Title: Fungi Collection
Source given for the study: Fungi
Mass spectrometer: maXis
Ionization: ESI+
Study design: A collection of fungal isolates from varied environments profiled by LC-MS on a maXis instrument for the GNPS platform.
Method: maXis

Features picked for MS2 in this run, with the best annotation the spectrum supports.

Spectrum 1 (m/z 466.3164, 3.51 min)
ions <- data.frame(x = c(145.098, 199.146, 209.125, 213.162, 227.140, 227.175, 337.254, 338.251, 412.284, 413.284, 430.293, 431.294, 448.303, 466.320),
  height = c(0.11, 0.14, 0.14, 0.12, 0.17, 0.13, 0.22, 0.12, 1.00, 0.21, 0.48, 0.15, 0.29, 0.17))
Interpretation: Formula C26H43NO6, ion [M+H]+. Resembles glycocholic acid (CC(CCC(=O)NCC(=O)O)C1CCC2C3C(O)CC4CC(O)CCC4(C)C3CC(O)C12C) but not peak for peak; possibly an isomer. Belongs to Lipids and lipid-like molecules > Steroids and steroid derivatives.
Peaks:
- m/z 466.320 precursor
- m/z 448.303 C26H42NO5+ loss of H2O
- m/z 430.293 C26H40NO4+ loss of 2 H2O
- m/z 412.284 C26H38NO3+ loss of 3 H2O
- m/z 337.254 C24H33O+
- m/z 213.162 C16H21+

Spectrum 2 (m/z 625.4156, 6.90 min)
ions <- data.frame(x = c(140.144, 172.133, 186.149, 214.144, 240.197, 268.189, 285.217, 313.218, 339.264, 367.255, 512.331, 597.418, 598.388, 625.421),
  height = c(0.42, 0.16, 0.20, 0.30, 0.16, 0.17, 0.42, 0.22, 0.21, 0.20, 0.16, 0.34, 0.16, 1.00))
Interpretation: Likely formula C32H56N4O8 ([M+H]+, ion C32H57N4O8+). Likely class: Peptidomimetics. (p = 0.92).
Ranked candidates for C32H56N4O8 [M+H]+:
- Sporidesmolide-III, CC(C)CC1NC(=O)C(C(C)C)NC(=O)C(C(C)C)OC(=O)C(CC(C)C)NC(=O)C(C(C)C)NC(=O)C(C(C)C)OC1=O (0.40)
- CC(C)CC1NC(=O)C(C(C)C)NC(=O)C(O)C(C)CC(=O)C(CC(C)C)NC(=O)C(C(C)C)NC(=O)C(O)C(C)CC1=O (0.03)
- none of these (0.57)
Peaks:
- m/z 625.421 precursor
- m/z 597.418 C31H57N4O7+ loss of CO
- m/z 367.255 C15H35N4O6+
- m/z 313.218 C21H29O2+
- m/z 285.217 C15H29N2O3+
- m/z 240.197 C14H26NO2+
- m/z 214.144 C11H20NO3+
- m/z 186.149 C10H20NO2+
- m/z 172.133 C9H18NO2+
- m/z 140.144 C9H18N+

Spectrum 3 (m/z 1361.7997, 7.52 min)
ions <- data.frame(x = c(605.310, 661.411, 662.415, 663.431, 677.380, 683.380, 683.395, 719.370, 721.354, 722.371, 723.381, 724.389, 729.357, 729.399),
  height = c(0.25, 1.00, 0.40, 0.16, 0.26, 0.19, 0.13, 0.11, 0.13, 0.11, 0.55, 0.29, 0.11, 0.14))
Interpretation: No annotation.

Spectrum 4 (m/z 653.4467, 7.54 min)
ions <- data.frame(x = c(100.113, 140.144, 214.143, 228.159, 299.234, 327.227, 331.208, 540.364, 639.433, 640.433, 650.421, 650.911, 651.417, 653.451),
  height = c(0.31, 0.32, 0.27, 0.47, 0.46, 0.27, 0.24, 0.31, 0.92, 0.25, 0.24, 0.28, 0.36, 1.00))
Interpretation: Likely formula C34H60N4O8 ([M+H]+, ion C34H61N4O8+). Likely class: Peptidomimetics. This ion alone may not settle the call. (p = 0.90).
Peaks:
- m/z 653.451 precursor
- m/z 639.433 C33H59N4O8+ loss of CH2
- m/z 228.159 C12H22NO3+
- m/z 214.143 C11H20NO3+
- m/z 140.144 C9H18N+
- m/z 100.113 C6H14N+

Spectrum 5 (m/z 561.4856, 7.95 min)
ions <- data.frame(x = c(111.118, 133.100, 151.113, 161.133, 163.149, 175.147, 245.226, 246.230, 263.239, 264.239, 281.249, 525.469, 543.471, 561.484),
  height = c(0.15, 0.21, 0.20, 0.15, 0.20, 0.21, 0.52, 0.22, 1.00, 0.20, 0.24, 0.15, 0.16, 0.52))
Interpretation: Composition C36H65O4+; not identified further. Likely class: Fatty Acyls. (p = 1.00).
Peaks:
- m/z 561.484 precursor
- m/z 543.471 C36H63O3+ loss of H2O
- m/z 525.469 C36H61O2+ loss of 2 H2O
- m/z 281.249 C18H33O2+
- m/z 263.239 C18H31O+
- m/z 245.226 C18H29+
- m/z 175.147 C13H19+
- m/z 163.149 C12H19+
- m/z 161.133 C12H17+
- m/z 133.100 C10H13+
- m/z 111.118 C8H15+

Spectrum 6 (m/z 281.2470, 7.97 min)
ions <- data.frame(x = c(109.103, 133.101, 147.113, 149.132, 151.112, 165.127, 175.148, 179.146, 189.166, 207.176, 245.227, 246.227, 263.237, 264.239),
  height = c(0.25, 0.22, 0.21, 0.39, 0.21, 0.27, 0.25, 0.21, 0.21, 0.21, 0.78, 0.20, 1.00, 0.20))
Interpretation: Composition C18H33O2+; not identified further. (p = 1.00).
Peaks:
- m/z 263.237 C18H31O+ loss of H2O
- m/z 245.227 C18H29+ loss of 2 H2O
- m/z 207.176 C14H23O+ loss of C4H10O
- m/z 165.127 C11H17O+
- m/z 151.112 C10H15O+
- m/z 149.132 C11H17+
- m/z 133.101 C10H13+
- m/z 109.103 C8H13+

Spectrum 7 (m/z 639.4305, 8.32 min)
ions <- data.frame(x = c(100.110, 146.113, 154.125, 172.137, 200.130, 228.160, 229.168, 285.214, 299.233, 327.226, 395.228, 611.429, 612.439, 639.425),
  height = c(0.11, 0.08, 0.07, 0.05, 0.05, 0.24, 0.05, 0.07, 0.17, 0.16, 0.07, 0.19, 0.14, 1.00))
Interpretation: Likely formula C33H58N4O8 ([M+H]+, ion C33H59N4O8+). Likely class: Peptidomimetics. (p = 0.95).
Ranked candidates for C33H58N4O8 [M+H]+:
- Sporidesmolide-I, CC(C)CC1N=C(O)C(C(C)C)N=C(O)C(C(C)C)OC(=O)C(CC(C)C)N(C)C(=O)C(C(C)C)N=C(O)C(C(C)C)OC1=O (0.23)
- CC(C)CC1NC(=O)C(C(C)C)NC(=O)CC(C)COC(=O)C(CC(C)C)N(C)C(=O)C(C(C)C)NC(=O)C(C(C)C)OC1=O (0.22)
- none of these (0.55)
Peaks:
- m/z 639.425 precursor
- m/z 395.228 C19H31N4O5+
- m/z 299.233 C16H31N2O3+
- m/z 285.214 C15H29N2O3+
- m/z 229.168 C15H21N2+
- m/z 228.160 C12H22NO3+

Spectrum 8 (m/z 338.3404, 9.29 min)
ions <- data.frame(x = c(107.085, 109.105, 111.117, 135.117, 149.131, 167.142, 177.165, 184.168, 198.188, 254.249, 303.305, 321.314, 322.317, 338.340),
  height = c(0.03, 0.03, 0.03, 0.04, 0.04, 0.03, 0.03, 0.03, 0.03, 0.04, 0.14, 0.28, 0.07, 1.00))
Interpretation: Likely formula C22H43NO ([M+H]+, ion C22H44NO+). Likely class: Fatty Acyls. (p = 0.95).
Peaks:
- m/z 338.340 precursor
- m/z 321.314 C22H41O+ loss of NH3
- m/z 303.305 C22H39+ loss of H2O + NH3
- m/z 254.249 C16H32NO+ loss of C6H12
- m/z 184.168 C11H22NO+
- m/z 177.165 C13H21+
- m/z 167.142 C11H19O+
- m/z 149.131 C11H17+
- m/z 135.117 C10H15+
- m/z 111.117 C8H15+
- m/z 107.085 C8H11+

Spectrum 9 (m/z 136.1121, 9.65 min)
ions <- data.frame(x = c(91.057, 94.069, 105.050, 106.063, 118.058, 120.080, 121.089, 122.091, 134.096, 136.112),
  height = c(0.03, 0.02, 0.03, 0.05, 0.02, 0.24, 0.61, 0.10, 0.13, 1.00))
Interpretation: Composition C9H14N+; not identified further. Likely class: Pyridines and derivatives. (p = 1.00).
Peaks:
- m/z 136.112 precursor
- m/z 120.080 C8H10N+ loss of CH4

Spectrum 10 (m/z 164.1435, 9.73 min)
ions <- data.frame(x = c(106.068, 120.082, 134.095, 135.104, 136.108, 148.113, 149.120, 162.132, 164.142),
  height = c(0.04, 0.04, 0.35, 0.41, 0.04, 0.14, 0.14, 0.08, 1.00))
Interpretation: Likely formula C11H17N ([M+H]+, ion C11H18N+). Likely class: Pyridines and derivatives. (p = 0.99).
Peaks:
- m/z 164.142 precursor
- m/z 148.113 C10H14N+ loss of CH4
- m/z 134.095 C9H12N+ loss of C2H6
- m/z 120.082 C8H10N+ loss of C3H8

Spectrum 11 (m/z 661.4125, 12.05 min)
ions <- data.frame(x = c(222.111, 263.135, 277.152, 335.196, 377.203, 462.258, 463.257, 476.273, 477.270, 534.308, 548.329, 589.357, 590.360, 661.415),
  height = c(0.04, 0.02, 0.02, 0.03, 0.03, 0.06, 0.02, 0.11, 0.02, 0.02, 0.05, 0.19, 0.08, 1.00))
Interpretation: Likely formula C33H58N4O8 ([M+Na]+, ion C33H58N4NaO8+). Likely class: Peptidomimetics. (p = 0.91).
Ranked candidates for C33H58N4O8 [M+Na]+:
- CC(C)CC1NC(=O)C(C(C)C)NC(=O)CC(C)COC(=O)C(CC(C)C)N(C)C(=O)C(C(C)C)NC(=O)C(C(C)C)OC1=O (0.07)
- Sporidesmolide-I, CC(C)CC1N=C(O)C(C(C)C)N=C(O)C(C(C)C)OC(=O)C(CC(C)C)N(C)C(=O)C(C(C)C)N=C(O)C(C(C)C)OC1=O (0.05)
- none of these (0.88)
Peaks:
- m/z 661.415 precursor
- m/z 463.257 C23H35N4O6+
